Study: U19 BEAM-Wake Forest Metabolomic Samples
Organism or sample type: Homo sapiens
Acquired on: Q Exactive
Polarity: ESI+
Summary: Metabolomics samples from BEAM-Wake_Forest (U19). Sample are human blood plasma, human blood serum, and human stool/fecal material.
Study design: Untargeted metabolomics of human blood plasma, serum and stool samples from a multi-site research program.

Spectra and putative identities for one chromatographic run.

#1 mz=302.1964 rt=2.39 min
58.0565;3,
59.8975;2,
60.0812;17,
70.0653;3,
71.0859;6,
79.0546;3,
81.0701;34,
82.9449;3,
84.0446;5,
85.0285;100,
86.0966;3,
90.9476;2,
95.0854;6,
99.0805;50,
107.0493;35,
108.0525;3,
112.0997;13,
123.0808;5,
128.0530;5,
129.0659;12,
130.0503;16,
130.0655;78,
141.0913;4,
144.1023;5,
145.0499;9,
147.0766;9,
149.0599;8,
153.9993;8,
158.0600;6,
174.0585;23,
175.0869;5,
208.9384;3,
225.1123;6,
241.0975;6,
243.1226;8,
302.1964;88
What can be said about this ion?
Level 3: CAR 8:1;O | C15H27NO5 | [M+H]+. The places of the oxygens and of any double bond are not determined.
Peaks:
- m/z 302.1964 C15H28NO5+ (precursor)
- m/z 243.1226 C12H19O5+ (loss of C3H9N)
- m/z 225.1123 C12H17O4+ (loss of C3H11NO)
- m/z 158.0600 C10H8NO+ (loss of C5H20O4)
- m/z 149.0599 C9H9O2+ (loss of C6H19NO3)
- m/z 145.0499 C6H9O4+ (loss of C9H19NO)
- m/z 144.1023 C7H14NO2+ (loss of C8H14O3)
- m/z 130.0655 C9H8N+ (loss of C6H20O5)
- m/z 130.0503 C5H8NO3+ (loss of C10H20O2)
- m/z 123.0808 C8H11O+ (loss of C7H17NO4)
- m/z 107.0493 C7H7O+ (loss of C8H21NO4)
- m/z 99.0805 C6H11O+
- m/z 95.0854 C7H11+
- m/z 85.0285 C4H5O2+
- m/z 84.0446 C4H6NO+
- m/z 81.0701 C6H9+
- m/z 71.0859 C5H11+
- m/z 60.0812 C3H10N+

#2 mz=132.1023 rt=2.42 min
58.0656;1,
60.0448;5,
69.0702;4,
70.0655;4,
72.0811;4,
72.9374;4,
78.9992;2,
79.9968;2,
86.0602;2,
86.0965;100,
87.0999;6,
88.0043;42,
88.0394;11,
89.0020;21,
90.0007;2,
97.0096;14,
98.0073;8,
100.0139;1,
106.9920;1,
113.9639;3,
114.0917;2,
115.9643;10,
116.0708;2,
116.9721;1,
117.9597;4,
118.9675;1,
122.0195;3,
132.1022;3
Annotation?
Likely formula C6H13NO2 ([M+H]+, ion C6H14NO2+). Estimated probability 0.97.
Ranked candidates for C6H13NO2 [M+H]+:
- Leucine, CC(C)CC(N)C(=O)O, p=0.13
- Isoleucine, CCC(C)C(N)C(=O)O, p=0.06
- Norleucine, CCCCC(N)C(=O)O, p=0.04
- not listed, p=0.77
Peaks:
- m/z 132.1022 C6H14NO2+ (precursor)
- m/z 88.0394 C3H6NO2+ (loss of C3H8)
- m/z 86.0965 C5H12N+ (loss of CH2O2)
- m/z 70.0655 C4H8N+ (loss of C2H6O2)
- m/z 60.0448 C2H6NO+ (loss of C4H8O)

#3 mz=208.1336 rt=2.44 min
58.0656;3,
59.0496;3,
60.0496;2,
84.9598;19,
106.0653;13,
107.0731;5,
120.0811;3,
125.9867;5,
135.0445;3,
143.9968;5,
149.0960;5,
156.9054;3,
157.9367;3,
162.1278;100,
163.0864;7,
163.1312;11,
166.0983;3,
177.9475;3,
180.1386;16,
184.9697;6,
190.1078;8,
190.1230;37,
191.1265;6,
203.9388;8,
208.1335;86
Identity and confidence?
Ion formula C12H18NO2+; adduct and structure open. Estimated probability 1.00.
Peaks:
- m/z 208.1335 C12H18NO2+ (precursor)
- m/z 190.1230 C12H16NO+ (loss of H2O)
- m/z 180.1386 C11H18NO+ (loss of CO)
- m/z 162.1278 C11H16N+ (loss of CH2O2)
- m/z 149.0960 C10H13O+ (loss of C2H5NO)
- m/z 106.0653 C7H8N+ (loss of C5H10O2)

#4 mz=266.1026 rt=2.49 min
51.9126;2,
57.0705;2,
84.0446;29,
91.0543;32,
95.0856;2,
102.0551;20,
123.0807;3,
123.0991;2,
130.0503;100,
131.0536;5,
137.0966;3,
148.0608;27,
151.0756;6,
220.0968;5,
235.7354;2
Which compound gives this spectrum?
Level 2: N-Phenylacetylglutamic acid | C13H15NO5 | [M+H]+ | O=C(O)CCC(NC(=O)Cc1ccccc1)C(=O)O.
Peaks:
- m/z 220.0968 C12H14NO3+ (loss of CH2O2)
- m/z 148.0608 C5H10NO4+ from *NC(CCC(=O)O)C(=O)O
- m/z 130.0503 C5H8NO3+ (loss of C8H8O2)
- m/z 102.0551 C4H8NO2+ (loss of C9H8O3)
- m/z 91.0543 C7H7+ benzyl/tropylium
- m/z 84.0446 C4H6NO+ (loss of C9H10O4)

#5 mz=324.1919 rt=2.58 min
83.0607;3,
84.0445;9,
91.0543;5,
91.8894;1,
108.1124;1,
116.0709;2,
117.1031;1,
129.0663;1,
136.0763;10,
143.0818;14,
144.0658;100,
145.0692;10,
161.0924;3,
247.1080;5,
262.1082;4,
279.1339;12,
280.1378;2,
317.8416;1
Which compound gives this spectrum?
Ion formula probably C16H26N3O4+. This ion alone may not settle the call. Estimated probability 0.70.
Peaks:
- m/z 279.1339 C14H19N2O4+ (loss of C2H7N)
- m/z 247.1080 C13H15N2O3+ (loss of C3H11NO)
- m/z 144.0658 C6H10NO3+ (loss of C10H16N2O)
- m/z 143.0818 C6H11N2O2+ (loss of C10H15NO2)
- m/z 136.0763 C8H10NO+ (loss of C8H16N2O3)
- m/z 91.0543 C7H7+
- m/z 84.0445 C4H6NO+

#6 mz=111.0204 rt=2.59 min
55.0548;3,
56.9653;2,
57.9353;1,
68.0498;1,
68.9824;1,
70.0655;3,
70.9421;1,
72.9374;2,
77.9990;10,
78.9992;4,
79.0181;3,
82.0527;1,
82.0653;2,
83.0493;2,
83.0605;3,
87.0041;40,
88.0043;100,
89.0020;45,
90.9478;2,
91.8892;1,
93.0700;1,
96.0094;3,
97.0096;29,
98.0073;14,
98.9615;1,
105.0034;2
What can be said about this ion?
Unknown.

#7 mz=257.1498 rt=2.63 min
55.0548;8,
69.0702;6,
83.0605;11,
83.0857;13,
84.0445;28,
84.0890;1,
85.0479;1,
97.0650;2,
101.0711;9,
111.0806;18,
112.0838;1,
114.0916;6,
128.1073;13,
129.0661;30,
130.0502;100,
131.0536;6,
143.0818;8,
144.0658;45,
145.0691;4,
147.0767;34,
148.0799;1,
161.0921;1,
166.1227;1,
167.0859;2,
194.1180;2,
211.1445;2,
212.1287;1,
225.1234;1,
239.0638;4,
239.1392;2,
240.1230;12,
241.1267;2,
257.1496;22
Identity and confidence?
Likely formula C12H20N2O4 ([M+H]+, ion C12H21N2O4+). Likely class: Carboxylic acids and derivatives. Estimated probability 0.72.
Ranked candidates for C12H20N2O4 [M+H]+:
- N(2)-[(2E)-3-methylhex-2-enoyl]-glutamine, CCCC(C)=CC(=O)NC(CCC(N)=O)C(=O)O, p=0.17
- 5-amino-2-(hept-2-enoylamino)-5-oxopentanoic acid, CCCCC=CC(=O)NC(CCC(N)=O)C(=O)O (in silico), p=0.06
- not listed, p=0.77
Peaks:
- m/z 257.1496 C12H21N2O4+ (precursor)
- m/z 240.1230 C12H18NO4+ (loss of NH3)
- m/z 147.0767 C5H11N2O3+ (loss of C7H10O)
- m/z 144.0658 C6H10NO3+ (loss of C6H11NO)
- m/z 143.0818 C6H11N2O2+ (loss of C6H10O2)
- m/z 130.0502 C5H8NO3+ (loss of C7H13NO)
- m/z 129.0661 C5H9N2O2+ (loss of C7H12O2)
- m/z 128.1073 C7H14NO+ (loss of C5H7NO3)
- m/z 114.0916 C6H12NO+ (loss of C6H9NO3)
- m/z 111.0806 C7H11O+ (loss of C5H10N2O3)
- m/z 101.0711 C4H9N2O+ (loss of C8H12O3)
- m/z 84.0445 C4H6NO+ (loss of C8H15NO3)
- m/z 83.0857 C6H11+ (loss of C6H10N2O4)
- m/z 83.0605 C4H7N2+ (loss of C8H14O4)
- m/z 69.0702 C5H9+ (loss of C7H12N2O4)
- m/z 55.0548 C4H7+

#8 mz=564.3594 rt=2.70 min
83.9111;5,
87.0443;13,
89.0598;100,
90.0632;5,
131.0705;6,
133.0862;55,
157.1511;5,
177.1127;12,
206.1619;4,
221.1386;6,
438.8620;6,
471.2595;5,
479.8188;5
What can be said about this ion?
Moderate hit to dodecaethylene glycol, OCCOCCOCCOCCOCCOCCOCCOCCOCCOCCOCCOCCO; C24H50O13 as [M+NH4]+. The formula is firmer than the structure.
Peaks:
- m/z 221.1386 C10H21O5+
- m/z 177.1127 C8H17O4+
- m/z 133.0862 C6H13O3+
- m/z 131.0705 C6H11O3+
- m/z 89.0598 C4H9O2+
- m/z 87.0443 C4H7O2+
